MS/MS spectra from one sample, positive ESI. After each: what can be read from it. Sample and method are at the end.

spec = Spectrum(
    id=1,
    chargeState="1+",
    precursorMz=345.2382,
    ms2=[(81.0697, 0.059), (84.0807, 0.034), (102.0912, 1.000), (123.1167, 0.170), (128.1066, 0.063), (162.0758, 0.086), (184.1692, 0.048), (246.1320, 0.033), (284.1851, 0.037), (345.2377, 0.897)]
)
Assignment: Likely formula C17H32N2O5 ([M+H]+, ion C17H33N2O5+). RT 4.2 min.
Fragment ions: 345.2377 precursor | 184.1692 C11H22NO+ | 162.0758 C6H12NO4+ | 128.1066 C7H14NO+ | 123.1167 C9H15+ | 102.0912 C5H12NO+ | 81.0697 C6H9+
Possible structures for C17H32N2O5 [M+H]+ (probability): CC1(C)CC(OC(=O)CCC(=O)OCCN)CC(C)(C)N1CCO (in silico), p=15% | something else, p=85%

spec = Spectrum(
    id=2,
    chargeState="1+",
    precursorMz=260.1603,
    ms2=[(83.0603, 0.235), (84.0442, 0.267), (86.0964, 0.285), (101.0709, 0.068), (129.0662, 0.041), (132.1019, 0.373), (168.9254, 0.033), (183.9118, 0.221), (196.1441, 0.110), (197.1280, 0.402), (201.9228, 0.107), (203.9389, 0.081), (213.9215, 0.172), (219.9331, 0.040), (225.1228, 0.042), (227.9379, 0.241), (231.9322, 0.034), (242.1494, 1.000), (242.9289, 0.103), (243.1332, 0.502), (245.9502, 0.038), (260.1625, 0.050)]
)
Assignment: Likely formula C11H21N3O4 ([M+H]+, ion C11H22N3O4+). RT 3.7 min.
Fragment ions: 260.1625 precursor | 243.1332 C11H19N2O4+ (loss of NH3) | 242.1494 C11H20N3O3+ (loss of H2O) | 225.1228 C11H17N2O3+ (loss of H2O + NH3) | 197.1280 C10H17N2O2+ (loss of CH5NO2) | 196.1441 C10H18N3O+ (loss of CH2O2 + H2O) | 132.1019 C6H14NO2+ | 129.0662 C5H9N2O2+ | 101.0709 C4H9N2O+ | 86.0964 C5H12N+ | 84.0442 C4H6NO+ | 83.0603 C4H7N2+

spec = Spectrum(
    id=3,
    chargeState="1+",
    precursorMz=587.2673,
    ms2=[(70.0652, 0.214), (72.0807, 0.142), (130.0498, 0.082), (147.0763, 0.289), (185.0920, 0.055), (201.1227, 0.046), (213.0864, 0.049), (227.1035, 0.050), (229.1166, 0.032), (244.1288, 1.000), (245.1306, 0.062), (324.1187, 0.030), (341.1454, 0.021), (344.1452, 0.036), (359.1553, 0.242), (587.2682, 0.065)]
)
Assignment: Likely formula C24H38N6O11 ([M+H]+, ion C24H39N6O11+). Class: Polypeptides. RT 3.8 min.
Fragment ions: 587.2682 precursor | 244.1288 C10H18N3O4+ | 213.0864 C9H13N2O4+ | 201.1227 C9H17N2O3+ | 185.0920 C8H13N2O3+ | 147.0763 C5H11N2O3+ | 130.0498 C5H8NO3+ | 72.0807 C4H10N+ | 70.0652 C4H8N+
Possible structures for C24H38N6O11 [M+H]+ (probability): CC(C)C(N)C(=O)NC(CCC(=O)O)C(=O)NC(CC(=O)O)C(=O)N1CCCC1C(=O)NC(CCC(N)=O)C(=O)O (in silico), p=13% | something else, p=87%

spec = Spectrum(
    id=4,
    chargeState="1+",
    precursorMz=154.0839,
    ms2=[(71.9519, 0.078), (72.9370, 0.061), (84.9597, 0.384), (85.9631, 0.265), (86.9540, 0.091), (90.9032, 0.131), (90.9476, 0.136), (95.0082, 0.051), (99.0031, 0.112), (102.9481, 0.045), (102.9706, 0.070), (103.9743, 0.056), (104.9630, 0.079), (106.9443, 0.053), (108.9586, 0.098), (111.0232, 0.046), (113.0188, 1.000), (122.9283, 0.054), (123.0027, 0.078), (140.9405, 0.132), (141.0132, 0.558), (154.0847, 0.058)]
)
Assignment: No confident match or formula. RT 3.7 min.

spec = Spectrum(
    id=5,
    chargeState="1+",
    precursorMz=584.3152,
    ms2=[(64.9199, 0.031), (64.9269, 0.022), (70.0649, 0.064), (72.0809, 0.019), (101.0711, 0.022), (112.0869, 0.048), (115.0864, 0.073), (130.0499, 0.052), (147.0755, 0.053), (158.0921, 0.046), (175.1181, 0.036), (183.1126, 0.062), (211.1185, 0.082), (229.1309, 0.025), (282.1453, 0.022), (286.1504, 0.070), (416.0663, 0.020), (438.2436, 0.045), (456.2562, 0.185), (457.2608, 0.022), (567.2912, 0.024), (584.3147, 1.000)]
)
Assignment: Likely formula C24H41N9O8 ([M+H]+, ion C24H42N9O8+). RT 4.0 min.
Fragment ions: 584.3147 precursor | 456.2562 C19H34N7O6+ | 183.1126 C9H15N2O2+ | 175.1181 C6H15N4O2+ | 158.0921 C6H12N3O2+ | 147.0755 C5H11N2O3+ | 130.0499 C5H8NO3+ | 115.0864 C5H11N2O+ | 112.0869 C5H10N3+ | 101.0711 C4H9N2O+ | 72.0809 C4H10N+ | 70.0649 C4H8N+
Possible structures for C24H41N9O8 [M+H]+ (probability): CC(NC(=O)C(NC(=O)C1CCC(=O)N1)C(C)C)C(=O)NC(CCCNC(=N)N)C(=O)NC(CCC(N)=O)C(=O)O (in silico), p=15% | something else, p=85%

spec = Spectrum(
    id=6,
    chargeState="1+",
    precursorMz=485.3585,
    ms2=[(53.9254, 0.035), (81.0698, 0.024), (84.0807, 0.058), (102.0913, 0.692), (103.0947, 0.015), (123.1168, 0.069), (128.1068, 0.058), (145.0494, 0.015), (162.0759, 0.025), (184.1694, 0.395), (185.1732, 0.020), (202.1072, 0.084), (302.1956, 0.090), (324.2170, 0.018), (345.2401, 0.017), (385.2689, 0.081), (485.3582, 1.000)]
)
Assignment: Likely formula C26H48N2O6 ([M+H]+, ion C26H49N2O6+). Class: Piperidines. RT 4.2 min.
Fragment ions: 485.3582 precursor | 385.2689 C20H37N2O5+ | 302.1956 C15H28NO5+ | 202.1072 C9H16NO4+ | 184.1694 C11H22NO+ | 128.1068 C7H14NO+ | 123.1168 C9H15+ | 102.0913 C5H12NO+ | 84.0807 C5H10N+
Possible structures for C26H48N2O6 [M+H]+ (probability): CC1(C)CC(OC(=O)CCC(=O)OC2CC(C)(C)N(CCO)C(C)(C)C2)CC(C)(C)N1CCO, p=49% | CCON1C(C)(C)CC(OC(=O)CCC(=O)OC2CC(C)(C)N(OCC)C(C)(C)C2)CC1(C)C, p=5% | something else, p=46%

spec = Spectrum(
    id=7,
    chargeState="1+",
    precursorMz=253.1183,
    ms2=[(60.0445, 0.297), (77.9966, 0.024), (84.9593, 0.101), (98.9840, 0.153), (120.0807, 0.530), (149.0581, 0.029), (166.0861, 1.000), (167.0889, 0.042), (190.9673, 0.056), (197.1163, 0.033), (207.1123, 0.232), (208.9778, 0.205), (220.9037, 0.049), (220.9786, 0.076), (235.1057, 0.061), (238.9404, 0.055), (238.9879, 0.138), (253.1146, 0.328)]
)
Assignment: [M+H]+ of C12H16N2O4: Ser-phe, NC(CO)C(=O)NC(Cc1ccccc1)C(=O)O, or an isomer much like it. Class: Carboxylic acids and derivatives. RT 4.3 min.
Fragment ions: 207.1123 C11H15N2O2+ (loss of CH2O2) | 166.0861 C9H12NO2+ (loss of C3H5NO2) | 120.0807 C8H10N+ | 60.0445 C2H6NO+
Possible structures for C12H16N2O4 [M+H]+ (probability): Ser-phe, NC(CO)C(=O)NC(Cc1ccccc1)C(=O)O, p=96% | something else, p=4%

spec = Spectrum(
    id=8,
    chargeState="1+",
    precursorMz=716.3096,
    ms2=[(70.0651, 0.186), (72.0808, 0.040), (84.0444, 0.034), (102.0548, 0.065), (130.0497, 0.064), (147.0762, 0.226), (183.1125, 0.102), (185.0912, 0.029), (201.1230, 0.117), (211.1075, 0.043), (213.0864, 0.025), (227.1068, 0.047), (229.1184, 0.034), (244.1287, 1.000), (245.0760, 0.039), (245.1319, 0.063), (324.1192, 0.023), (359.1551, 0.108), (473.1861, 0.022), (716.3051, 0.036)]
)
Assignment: The ion is C29H46N7O14+. RT 4.2 min.
Fragment ions: 716.3051 precursor | 244.1287 C10H18N3O4+ | 227.1068 C15H15O2+ | 211.1075 C10H15N2O3+ | 201.1230 C9H17N2O3+ | 183.1125 C9H15N2O2+ | 147.0762 C5H11N2O3+ | 130.0497 C5H8NO3+ | 102.0548 C4H8NO2+ | 70.0651 C4H8N+

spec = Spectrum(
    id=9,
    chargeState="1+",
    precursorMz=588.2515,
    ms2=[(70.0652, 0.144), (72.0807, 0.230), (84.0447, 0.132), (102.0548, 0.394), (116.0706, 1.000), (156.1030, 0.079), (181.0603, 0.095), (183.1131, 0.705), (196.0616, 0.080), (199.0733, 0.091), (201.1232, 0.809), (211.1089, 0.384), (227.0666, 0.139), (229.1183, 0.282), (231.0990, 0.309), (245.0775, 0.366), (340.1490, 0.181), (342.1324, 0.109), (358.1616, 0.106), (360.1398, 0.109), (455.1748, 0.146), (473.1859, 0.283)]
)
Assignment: Likely formula C24H37N5O12 ([M+H]+, ion C24H38N5O12+). Class: Polypeptides. RT 4.5 min.
Fragment ions: 473.1859 C19H29N4O10+ | 455.1748 C16H29N3O12+• | 360.1398 C14H22N3O8+ | 358.1616 C15H24N3O7+ | 340.1490 C15H22N3O6+ | 245.0775 C9H13N2O6+ | 229.1183 C10H17N2O4+ | 227.0666 C9H11N2O5+ | 201.1232 C9H17N2O3+ | 196.0616 C10H6N5+ | 183.1131 C9H15N2O2+ | 181.0603 C8H9N2O3+ | 116.0706 C5H10NO2+ | 102.0548 C4H8NO2+ | 84.0447 C4H6NO+ | 72.0807 C4H10N+ | 70.0652 C4H8N+
Possible structures for C24H37N5O12 [M+H]+ (probability): CC(C)C(NC(=O)C(N)CCC(=O)O)C(=O)NC(CCC(=O)O)C(=O)NC(CC(=O)O)C(=O)N1CCCC1C(=O)O (in silico), p=21% | something else, p=79%

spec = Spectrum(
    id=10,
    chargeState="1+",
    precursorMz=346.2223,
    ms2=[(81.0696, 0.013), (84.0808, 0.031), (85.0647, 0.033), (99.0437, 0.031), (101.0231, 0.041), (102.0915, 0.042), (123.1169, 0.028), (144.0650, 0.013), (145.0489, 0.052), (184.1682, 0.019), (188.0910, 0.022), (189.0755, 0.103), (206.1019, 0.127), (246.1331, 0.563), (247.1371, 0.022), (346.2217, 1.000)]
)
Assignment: Likely formula C17H31NO6 ([M+H]+, ion C17H32NO6+). RT 4.2 min.
Fragment ions: 346.2217 precursor | 246.1331 C11H20NO5+ | 206.1019 C8H16NO5+ | 189.0755 C8H13O5+ | 145.0489 C6H9O4+ | 123.1169 C9H15+ | 102.0915 C5H12NO+ | 101.0231 C4H5O3+ | 99.0437 C5H7O2+ | 85.0647 C5H9O+ | 84.0808 C5H10N+
Possible structures for C17H31NO6 [M+H]+ (probability): CC1(C)CC(O)CC(C)(C)N1CCOC(=O)CCC(=O)OCCO (in silico), p=16% | COC(=O)CC(OCCN1C(C)(C)CC(O)CC1(C)C)C(=O)OC, p=5% | something else, p=79%

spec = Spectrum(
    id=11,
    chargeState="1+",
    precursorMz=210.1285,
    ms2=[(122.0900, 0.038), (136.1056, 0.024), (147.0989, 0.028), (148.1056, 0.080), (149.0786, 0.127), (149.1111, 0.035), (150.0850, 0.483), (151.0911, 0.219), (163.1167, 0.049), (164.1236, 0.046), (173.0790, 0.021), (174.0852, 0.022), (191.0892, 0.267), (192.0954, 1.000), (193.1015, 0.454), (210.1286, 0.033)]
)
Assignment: Not annotated. RT 4.4 min.

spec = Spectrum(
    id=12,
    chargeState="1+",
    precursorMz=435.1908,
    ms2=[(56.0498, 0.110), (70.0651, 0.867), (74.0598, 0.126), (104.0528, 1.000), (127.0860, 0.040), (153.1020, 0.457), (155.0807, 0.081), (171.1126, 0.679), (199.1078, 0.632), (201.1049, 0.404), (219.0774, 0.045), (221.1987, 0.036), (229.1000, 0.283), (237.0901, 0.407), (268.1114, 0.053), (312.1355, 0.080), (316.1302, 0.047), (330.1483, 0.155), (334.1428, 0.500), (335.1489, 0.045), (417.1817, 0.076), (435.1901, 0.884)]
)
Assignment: Likely formula C17H30N4O7S ([M+H]+, ion C17H31N4O7S+). RT 3.8 min.
Fragment ions: 435.1901 precursor | 334.1428 C13H24N3O5S+ | 330.1483 C14H24N3O4S+ | 268.1114 C12H18N3O2S+ | 229.1000 C10H17N2O2S+ | 201.1049 C9H17N2OS+ | 199.1078 C9H15N2O3+ | 171.1126 C8H15N2O2+ | 155.0807 C7H11N2O2+ | 153.1020 C8H13N2O+ | 104.0528 C4H10NS+ | 74.0598 C3H8NO+ | 70.0651 C4H8N+ | 56.0498 C3H6N+
Possible structures for C17H30N4O7S [M+H]+ (probability): CSCCC(NC(=O)C1CCCN1C(=O)C(N)C(C)O)C(=O)NC(CO)C(=O)O (in silico), p=22% | something else, p=78%

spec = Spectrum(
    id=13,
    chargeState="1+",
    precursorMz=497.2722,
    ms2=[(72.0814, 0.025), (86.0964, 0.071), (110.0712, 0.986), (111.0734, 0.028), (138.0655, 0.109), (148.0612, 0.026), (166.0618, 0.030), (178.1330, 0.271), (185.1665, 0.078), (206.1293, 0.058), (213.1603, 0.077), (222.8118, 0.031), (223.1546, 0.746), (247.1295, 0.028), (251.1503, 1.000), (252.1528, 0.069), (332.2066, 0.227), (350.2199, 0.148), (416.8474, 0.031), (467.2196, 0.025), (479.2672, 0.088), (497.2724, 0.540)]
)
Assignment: Likely formula C22H36N6O7 ([M+H]+, ion C22H37N6O7+). RT 4.4 min.
Fragment ions: 497.2724 precursor | 350.2199 C19H30N2O4+• | 332.2066 C16H30NO6+ | 251.1503 C12H19N4O2+ | 213.1603 C11H21N2O2+ | 206.1293 C11H16N3O+ | 178.1330 C10H16N3+ | 138.0655 C6H8N3O+ | 110.0712 C5H8N3+ | 86.0964 C5H12N+

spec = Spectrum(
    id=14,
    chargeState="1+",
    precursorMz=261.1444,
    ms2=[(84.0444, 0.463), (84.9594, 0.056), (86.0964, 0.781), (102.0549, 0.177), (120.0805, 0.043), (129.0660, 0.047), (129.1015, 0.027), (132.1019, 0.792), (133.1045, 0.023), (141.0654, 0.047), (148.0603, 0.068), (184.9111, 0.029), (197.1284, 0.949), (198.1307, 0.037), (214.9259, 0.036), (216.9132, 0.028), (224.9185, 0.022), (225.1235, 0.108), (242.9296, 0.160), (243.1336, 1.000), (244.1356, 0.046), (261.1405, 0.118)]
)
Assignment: Likely formula C11H20N2O5 ([M+H]+, ion C11H21N2O5+). RT 4.0 min.
Fragment ions: 243.1336 C11H19N2O4+ (loss of H2O) | 225.1235 C11H17N2O3+ (loss of 2 H2O) | 197.1284 C10H17N2O2+ (loss of CH2O2 + H2O) | 148.0603 C5H10NO4+ | 141.0654 C6H9N2O2+ | 132.1019 C6H14NO2+ | 129.0660 C5H9N2O2+ | 120.0805 C8H10N+ | 102.0549 C4H8NO2+ | 86.0964 C5H12N+ | 84.0444 C4H6NO+
Possible structures for C11H20N2O5 [M+H]+ (probability): glutamylisoleucine, CCC(C)C(NC(=O)C(N)CCC(=O)O)C(=O)O, p=43% | Glu-Leu, CC(C)CC(NC(=O)C(N)CCC(=O)O)C(=O)O, p=3% | gamma-Glu-Ile, CCC(C)C(NC(=O)CCC(N)C(=O)O)C(=O)O, p=3% | something else, p=51%

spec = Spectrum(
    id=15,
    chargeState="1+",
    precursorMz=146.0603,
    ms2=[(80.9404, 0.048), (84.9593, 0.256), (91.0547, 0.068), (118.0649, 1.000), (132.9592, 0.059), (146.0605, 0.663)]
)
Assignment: The ion is C9H8NO+. RT 4.5 min.
Fragment ions: 146.0605 precursor | 118.0649 C8H8N+ (loss of CO) | 91.0547 C7H7+ (loss of C2HNO)

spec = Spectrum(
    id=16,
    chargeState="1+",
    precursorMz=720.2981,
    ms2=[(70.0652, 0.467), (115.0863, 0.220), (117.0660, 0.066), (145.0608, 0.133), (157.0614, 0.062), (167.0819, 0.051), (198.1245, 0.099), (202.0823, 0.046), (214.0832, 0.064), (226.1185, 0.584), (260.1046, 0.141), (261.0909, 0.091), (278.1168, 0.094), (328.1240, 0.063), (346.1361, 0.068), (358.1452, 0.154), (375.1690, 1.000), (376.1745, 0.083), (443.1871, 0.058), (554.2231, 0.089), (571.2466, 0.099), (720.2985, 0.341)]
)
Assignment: Likely formula C27H45N9O12S ([M+H]+, ion C27H46N9O12S+). RT 4.5 min.
Fragment ions: 720.2985 precursor | 571.2466 C22H35N8O10+ | 202.0823 C7H12N3O4+ | 157.0614 C6H9N2O3+ | 145.0608 C5H9N2O3+ | 117.0660 C4H9N2O2+ | 115.0863 C5H11N2O+ | 70.0652 C4H8N+

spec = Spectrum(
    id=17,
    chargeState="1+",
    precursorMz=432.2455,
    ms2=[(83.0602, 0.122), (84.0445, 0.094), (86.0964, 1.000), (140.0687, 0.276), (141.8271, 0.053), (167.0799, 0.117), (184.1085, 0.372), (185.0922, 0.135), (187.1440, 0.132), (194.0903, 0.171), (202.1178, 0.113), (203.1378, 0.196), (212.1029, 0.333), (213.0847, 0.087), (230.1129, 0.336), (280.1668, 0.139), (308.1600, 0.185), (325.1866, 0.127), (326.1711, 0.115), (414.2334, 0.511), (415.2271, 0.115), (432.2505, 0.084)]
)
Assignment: Likely formula C18H33N5O7 ([M+H]+, ion C18H34N5O7+). RT 4.6 min.
Fragment ions: 414.2334 C18H32N5O6+ (loss of H2O) | 326.1711 C15H24N3O5+ | 325.1866 C15H25N4O4+ | 308.1600 C15H22N3O4+ | 230.1129 C9H16N3O4+ | 212.1029 C9H14N3O3+ | 202.1178 C8H16N3O3+ | 187.1440 C9H19N2O2+ | 185.0922 C8H13N2O3+ | 184.1085 C8H14N3O2+ | 167.0799 C6H9N5O+• | 140.0687 C5H8N4O+• | 86.0964 C5H12N+ | 84.0445 C4H6NO+ | 83.0602 C4H7N2+
Possible structures for C18H33N5O7 [M+H]+ (probability): CC(C)CC(NC(=O)C(NC(=O)C(N)CCC(N)=O)C(C)O)C(=O)NC(C)C(=O)O (in silico), p=13% | something else, p=87%

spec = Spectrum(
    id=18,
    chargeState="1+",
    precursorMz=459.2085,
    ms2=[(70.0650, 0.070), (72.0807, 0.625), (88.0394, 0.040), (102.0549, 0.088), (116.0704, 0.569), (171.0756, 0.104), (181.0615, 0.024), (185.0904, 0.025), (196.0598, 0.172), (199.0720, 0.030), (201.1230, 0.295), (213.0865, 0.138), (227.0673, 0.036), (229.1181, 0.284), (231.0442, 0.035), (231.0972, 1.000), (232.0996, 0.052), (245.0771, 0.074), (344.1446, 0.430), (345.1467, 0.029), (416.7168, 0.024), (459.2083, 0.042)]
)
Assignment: Likely formula C19H30N4O9 ([M+H]+, ion C19H31N4O9+). RT 4.1 min.
Fragment ions: 459.2083 precursor | 344.1446 C14H22N3O7+ | 245.0771 C9H13N2O6+ | 231.0972 C9H15N2O5+ | 229.1181 C10H17N2O4+ | 213.0865 C9H13N2O4+ | 201.1230 C9H17N2O3+ | 196.0598 C9H10NO4+ | 171.0756 C7H11N2O3+ | 116.0704 C5H10NO2+ | 102.0549 C4H8NO2+ | 72.0807 C4H10N+ | 70.0650 C4H8N+
Possible structures for C19H30N4O9 [M+H]+ (probability): CC(C)C(N)C(=O)NC(CCC(=O)O)C(=O)NC(CC(=O)O)C(=O)N1CCCC1C(=O)O (in silico), p=22% | something else, p=78%

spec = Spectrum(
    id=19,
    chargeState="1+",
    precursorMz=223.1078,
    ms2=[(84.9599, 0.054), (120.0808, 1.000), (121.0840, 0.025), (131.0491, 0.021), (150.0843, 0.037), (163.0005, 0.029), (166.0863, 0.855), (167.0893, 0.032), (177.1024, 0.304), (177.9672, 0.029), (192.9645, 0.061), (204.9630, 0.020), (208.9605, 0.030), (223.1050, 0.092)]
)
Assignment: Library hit: Glycyl-L-phenylalanine; C11H14N2O3; [M+H]+; c1ccc(CC(NC(=O)CN)C(=O)O)cc1. RT 4.5 min.
Fragment ions: 223.1050 precursor | 177.1024 C10H13N2O+ (loss of CH2O2) | 166.0863 C9H12NO2+ (piece *NC(Cc1ccccc1)C(=O)O) | 131.0491 C9H7O+ (loss of C2H8N2O2) | 120.0808 C8H10N+ phenylalanine immonium

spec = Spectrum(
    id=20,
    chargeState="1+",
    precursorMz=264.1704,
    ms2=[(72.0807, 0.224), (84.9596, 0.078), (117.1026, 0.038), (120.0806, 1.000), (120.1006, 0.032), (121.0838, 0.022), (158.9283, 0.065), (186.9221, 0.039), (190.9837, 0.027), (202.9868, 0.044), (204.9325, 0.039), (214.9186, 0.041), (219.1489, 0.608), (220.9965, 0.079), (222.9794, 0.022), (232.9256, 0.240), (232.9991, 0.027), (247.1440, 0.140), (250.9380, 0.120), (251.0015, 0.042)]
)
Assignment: Likely formula C14H21N3O2 ([M+H]+, ion C14H22N3O2+). Class: Carboxylic acids and derivatives. RT 4.3 min.
Fragment ions: 247.1440 C14H19N2O2+ (loss of NH3) | 219.1489 C13H19N2O+ (loss of CH3NO) | 120.0806 C8H10N+ | 72.0807 C4H10N+
Possible structures for C14H21N3O2 [M+H]+ (probability): 2-[(2-amino-3-phenylpropanoyl)amino]-3-methylbutanamide, CC(C)C(NC(=O)C(N)Cc1ccccc1)C(N)=O (in silico), p=16% | something else, p=84%

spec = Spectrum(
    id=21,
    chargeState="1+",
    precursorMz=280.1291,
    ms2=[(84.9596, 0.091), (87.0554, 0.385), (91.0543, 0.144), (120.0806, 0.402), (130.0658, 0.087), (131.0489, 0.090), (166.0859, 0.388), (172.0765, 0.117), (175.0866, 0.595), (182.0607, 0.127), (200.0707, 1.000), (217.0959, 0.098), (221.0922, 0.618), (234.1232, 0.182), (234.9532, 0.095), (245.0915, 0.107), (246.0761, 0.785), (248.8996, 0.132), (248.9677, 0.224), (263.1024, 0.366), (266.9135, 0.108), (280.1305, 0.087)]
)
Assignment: Putatively asparaginyl-phenylalanine (C13H17N3O4, [M+H]+): c1ccc(CC(NC(=O)C(N)CC(N)=O)C(=O)O)cc1. RT 4.3 min.
Fragment ions: 280.1305 precursor | 263.1024 C13H15N2O4+ (loss of NH3) | 245.0915 C13H13N2O3+ (loss of H2O + NH3) | 234.1232 C12H16N3O2+ (loss of CH2O2) | 221.0922 C11H13N2O3+ (piece *C(N)C(=O)NC(Cc1ccccc1)C(=O)O) | 200.0707 C12H10NO2+ (loss of CH8N2O2) | 182.0607 C12H8NO+ (loss of CH10N2O3) | 175.0866 C10H11N2O+ | 172.0765 C11H10NO+ | 166.0859 C9H12NO2+ (piece *NC(Cc1ccccc1)C(=O)O) | 131.0489 C9H7O+ | 130.0658 C9H8N+ | 120.0806 C8H10N+ phenylalanine immonium | 91.0543 C7H7+ benzyl/tropylium | 87.0554 C3H7N2O+

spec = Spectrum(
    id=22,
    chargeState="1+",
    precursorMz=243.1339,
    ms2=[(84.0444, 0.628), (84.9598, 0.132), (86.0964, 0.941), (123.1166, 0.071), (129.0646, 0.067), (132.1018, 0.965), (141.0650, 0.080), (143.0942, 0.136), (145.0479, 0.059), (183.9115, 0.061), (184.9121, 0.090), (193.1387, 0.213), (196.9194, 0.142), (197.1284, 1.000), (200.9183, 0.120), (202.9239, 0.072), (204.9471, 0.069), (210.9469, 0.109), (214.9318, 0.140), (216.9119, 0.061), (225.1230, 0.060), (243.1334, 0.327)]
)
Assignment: The ion is C11H19N2O4+. RT 4.0 min.
Fragment ions: 243.1334 precursor | 225.1230 C11H17N2O3+ (loss of H2O) | 197.1284 C10H17N2O2+ (loss of CH2O2) | 141.0650 C6H9N2O2+ | 132.1018 C6H14NO2+ | 123.1166 C9H15+ | 86.0964 C5H12N+ | 84.0444 C4H6NO+
Possible structures (probability): Pyroglutamylleucine, CC(C)CC(NC(=O)C1CCC(=O)N1)C(=O)O as [M+H]+, p=22% | CC(C)CC1NC(=O)C(CCC(=O)O)NC1=O as [M+H]+, p=11% | Glu-Leu, CC(C)CC(NC(=O)C(N)CCC(=O)O)C(=O)O as [M+H-H2O]+, p=6% | PyroglutamylIsoleucine, CCC(C)C(NC(=O)C1CCC(=O)N1)C(=O)O as [M+H]+, p=4% | something else, p=57%

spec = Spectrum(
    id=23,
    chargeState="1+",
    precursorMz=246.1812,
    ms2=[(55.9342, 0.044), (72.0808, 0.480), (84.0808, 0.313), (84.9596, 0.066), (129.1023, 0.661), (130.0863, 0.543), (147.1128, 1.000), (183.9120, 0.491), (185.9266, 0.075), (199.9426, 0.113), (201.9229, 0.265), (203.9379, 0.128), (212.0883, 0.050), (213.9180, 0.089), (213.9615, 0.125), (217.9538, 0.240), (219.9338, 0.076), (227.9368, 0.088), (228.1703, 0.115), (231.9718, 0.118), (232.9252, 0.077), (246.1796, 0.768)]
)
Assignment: Likely formula C11H23N3O3 ([M+H]+, ion C11H24N3O3+). RT 3.6 min.
Fragment ions: 246.1796 precursor | 228.1703 C11H22N3O2+ (loss of H2O) | 147.1128 C6H15N2O2+ (loss of C5H9NO) | 130.0863 C6H12NO2+ | 129.1023 C6H13N2O+ | 84.0808 C5H10N+ | 72.0808 C4H10N+
Possible structures for C11H23N3O3 [M+H]+ (probability): Valyllysine, CC(C)C(N)C(=O)NC(CCCCN)C(=O)O, p=44% | something else, p=56%

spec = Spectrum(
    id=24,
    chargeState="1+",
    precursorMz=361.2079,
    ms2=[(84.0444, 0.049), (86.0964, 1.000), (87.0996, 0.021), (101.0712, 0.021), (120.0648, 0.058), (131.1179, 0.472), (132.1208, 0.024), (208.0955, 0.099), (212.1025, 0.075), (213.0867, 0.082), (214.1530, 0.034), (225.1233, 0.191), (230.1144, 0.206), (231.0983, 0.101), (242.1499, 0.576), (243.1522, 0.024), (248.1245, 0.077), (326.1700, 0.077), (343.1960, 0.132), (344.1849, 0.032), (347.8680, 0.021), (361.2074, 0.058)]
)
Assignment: Likely formula C15H28N4O6 ([M+H]+, ion C15H29N4O6+). RT 4.1 min.
Fragment ions: 361.2074 precursor | 326.1700 C15H24N3O5+ (loss of H2O + NH3) | 248.1245 C9H18N3O5+ | 242.1499 C11H20N3O3+ | 231.0983 C9H15N2O5+ | 225.1233 C11H17N2O3+ | 213.0867 C9H13N2O4+ | 212.1025 C9H14N3O3+ | 131.1179 C6H15N2O+ | 120.0648 C4H10NO3+ | 86.0964 C5H12N+ | 84.0444 C4H6NO+
Possible structures for C15H28N4O6 [M+H]+ (probability): Ile-Gln-Thr, CCC(C)C(N)C(=O)NC(CCC(N)=O)C(=O)NC(C(=O)O)C(C)O, p=24% | Leu-Gln-Thr, CC(C)CC(N)C(=O)NC(CCC(N)=O)C(=O)NC(C(=O)O)C(C)O, p=7% | something else, p=69%

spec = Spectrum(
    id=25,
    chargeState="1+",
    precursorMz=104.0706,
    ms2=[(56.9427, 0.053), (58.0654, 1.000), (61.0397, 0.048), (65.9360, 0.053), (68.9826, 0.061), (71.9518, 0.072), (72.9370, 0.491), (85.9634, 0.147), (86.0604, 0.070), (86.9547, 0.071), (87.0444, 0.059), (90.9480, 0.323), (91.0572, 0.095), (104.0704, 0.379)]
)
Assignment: Likely formula C4H9NO2 ([M+H]+, ion C4H10NO2+). RT 3.8 min.
Fragment ions: 104.0704 precursor | 87.0444 C4H7O2+ (loss of NH3) | 86.0604 C4H8NO+ (loss of H2O) | 58.0654 C3H8N+ (loss of CH2O2)
Possible structures for C4H9NO2 [M+H]+ (probability): 2-aminobutyric acid, CCC(N)C(=O)O, p=50% | Dimethylglycine, CN(C)CC(=O)O, p=5% | something else, p=45%

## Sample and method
Organism or sample type: Mus musculus
Instrument: Q Exactive HF
Study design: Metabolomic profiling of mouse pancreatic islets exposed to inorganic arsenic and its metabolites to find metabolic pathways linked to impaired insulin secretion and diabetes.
Material: pancreatic islets
Title: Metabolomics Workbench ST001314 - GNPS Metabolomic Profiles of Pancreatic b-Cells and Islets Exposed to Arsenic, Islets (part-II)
